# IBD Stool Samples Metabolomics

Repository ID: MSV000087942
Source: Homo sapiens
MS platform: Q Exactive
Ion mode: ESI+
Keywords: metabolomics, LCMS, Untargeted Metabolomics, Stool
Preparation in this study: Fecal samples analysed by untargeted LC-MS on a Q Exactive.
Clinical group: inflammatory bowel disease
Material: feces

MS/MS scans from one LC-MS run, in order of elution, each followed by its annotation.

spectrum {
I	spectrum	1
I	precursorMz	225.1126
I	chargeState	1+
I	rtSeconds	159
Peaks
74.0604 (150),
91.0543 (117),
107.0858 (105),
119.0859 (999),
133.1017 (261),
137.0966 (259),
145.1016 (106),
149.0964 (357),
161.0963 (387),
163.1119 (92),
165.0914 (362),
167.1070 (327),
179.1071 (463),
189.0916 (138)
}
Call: Likely formula C12H16O4 ([M+H]+, ion C12H17O4+). Estimated probability 0.88.
Peak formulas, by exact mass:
  189.0916: C12H13O2+ (2 H2O lost)
  179.1071: C11H15O2+ (CH2O2 lost)
  167.1070: C10H15O2+ (C2H2O2 lost)
  165.0914: C10H13O2+ (C2H4O2 lost)
  163.1119: C11H15O+ (CH2O3 lost)
  161.0963: C11H13O+ (CH2O2 + H2O lost)
  149.0964: C10H13O+ (C2H4O3 lost)
  145.1016: C11H13+ (CH4O4 lost)
  137.0966: C9H13O+ (C3H4O3 lost)
  133.1017: C10H13+ (C2H4O4 lost)
  119.0859: C9H11+ (C3H6O4 lost)
  107.0858: C8H11+ (C4H6O4 lost)
  91.0543: C7H7+ (C5H10O4 lost)

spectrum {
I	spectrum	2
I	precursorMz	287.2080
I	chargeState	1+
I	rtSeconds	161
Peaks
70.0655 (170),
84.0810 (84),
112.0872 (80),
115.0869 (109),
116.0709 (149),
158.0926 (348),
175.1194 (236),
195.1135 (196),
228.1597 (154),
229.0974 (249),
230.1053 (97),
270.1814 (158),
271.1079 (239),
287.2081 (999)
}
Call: Likely formula C13H26N4O3 ([M+H]+, ion C13H27N4O3+). Estimated probability 0.97.
Structure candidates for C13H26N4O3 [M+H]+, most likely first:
  20% CCCCCCC(=O)NC(CCCNC(=N)N)C(=O)O (in silico)
  80% other
Peak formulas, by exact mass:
  287.2081: C13H27N4O3+ precursor
  270.1814: C13H24N3O3+ (NH3 lost)
  228.1597: C12H22NO3+ (CH5N3 lost)
  195.1135: C10H15N2O2+ (C3H12N2O lost)
  175.1194: C6H15N4O2+ (C7H12O lost)
  158.0926: C6H12N3O2+ (C7H15NO lost)
  116.0709: C5H10NO2+ (C8H17N3O lost)
  115.0869: C5H11N2O+ (C8H16N2O2 lost)
  112.0872: C5H10N3+ (C8H17NO3 lost)
  84.0810: C5H10N+
  70.0655: C4H8N+

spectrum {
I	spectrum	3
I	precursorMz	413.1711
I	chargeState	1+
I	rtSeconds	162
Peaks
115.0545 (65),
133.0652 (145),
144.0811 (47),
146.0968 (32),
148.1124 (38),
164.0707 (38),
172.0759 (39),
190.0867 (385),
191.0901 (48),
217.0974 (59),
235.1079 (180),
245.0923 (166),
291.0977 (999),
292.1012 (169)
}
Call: Likely formula C22H24N2O6 ([M+H]+, ion C22H25N2O6+). Estimated probability 0.97.
Structure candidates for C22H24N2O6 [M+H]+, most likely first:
  19% O=C(O)CN1C(=O)C(NC(CC(O)c2ccccc2)C(=O)O)CCc2ccccc21 (in silico)
  81% other
Peak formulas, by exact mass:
  291.0977: C14H15N2O5+ (C8H10O lost)
  245.0923: C13H13N2O3+ (C9H12O3 lost)
  235.1079: C12H15N2O3+ (C10H10O3 lost)
  217.0974: C12H13N2O2+ (C10H12O4 lost)
  190.0867: C11H12NO2+
  144.0811: C10H10N+
  133.0652: C9H9O+
  115.0545: C9H7+

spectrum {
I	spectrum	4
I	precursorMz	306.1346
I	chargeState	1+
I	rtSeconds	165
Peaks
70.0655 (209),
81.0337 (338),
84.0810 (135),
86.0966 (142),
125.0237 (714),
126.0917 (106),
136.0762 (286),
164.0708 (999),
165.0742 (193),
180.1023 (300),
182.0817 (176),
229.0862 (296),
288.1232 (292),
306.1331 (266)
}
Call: Likely formula C16H19NO5 ([M+H]+, ion C16H20NO5+). Estimated probability 0.81.
Peak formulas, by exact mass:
  306.1331: C16H20NO5+ precursor
  288.1232: C16H18NO4+ (H2O lost)
  229.0862: C14H13O3+ (C2H7NO2 lost)
  182.0817: C9H12NO3+ (C7H8O2 lost)
  180.1023: C10H14NO2+ (C6H6O3 lost)
  164.0708: C9H10NO2+ (C7H10O3 lost)
  136.0762: C8H10NO+ (C8H10O4 lost)
  126.0917: C7H12NO+ (C9H8O4 lost)
  125.0237: C6H5O3+ (C10H15NO2 lost)
  86.0966: C5H12N+
  84.0810: C5H10N+
  81.0337: C5H5O+
  70.0655: C4H8N+

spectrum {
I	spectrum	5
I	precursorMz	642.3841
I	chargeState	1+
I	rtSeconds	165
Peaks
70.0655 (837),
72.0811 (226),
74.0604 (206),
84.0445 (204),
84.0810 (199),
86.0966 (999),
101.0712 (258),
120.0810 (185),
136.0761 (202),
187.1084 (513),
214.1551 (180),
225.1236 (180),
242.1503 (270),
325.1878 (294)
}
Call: Likely formula C29H51N7O9 ([M+H]+, ion C29H52N7O9+). Estimated probability 0.97.
Peak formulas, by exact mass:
  242.1503: C11H20N3O3+
  225.1236: C11H17N2O3+
  214.1551: C10H20N3O2+
  187.1084: C8H15N2O3+
  136.0761: C8H10NO+
  120.0810: C8H10N+
  101.0712: C4H9N2O+
  86.0966: C5H12N+
  84.0810: C5H10N+
  84.0445: C4H6NO+
  74.0604: C3H8NO+
  72.0811: C4H10N+
  70.0655: C4H8N+
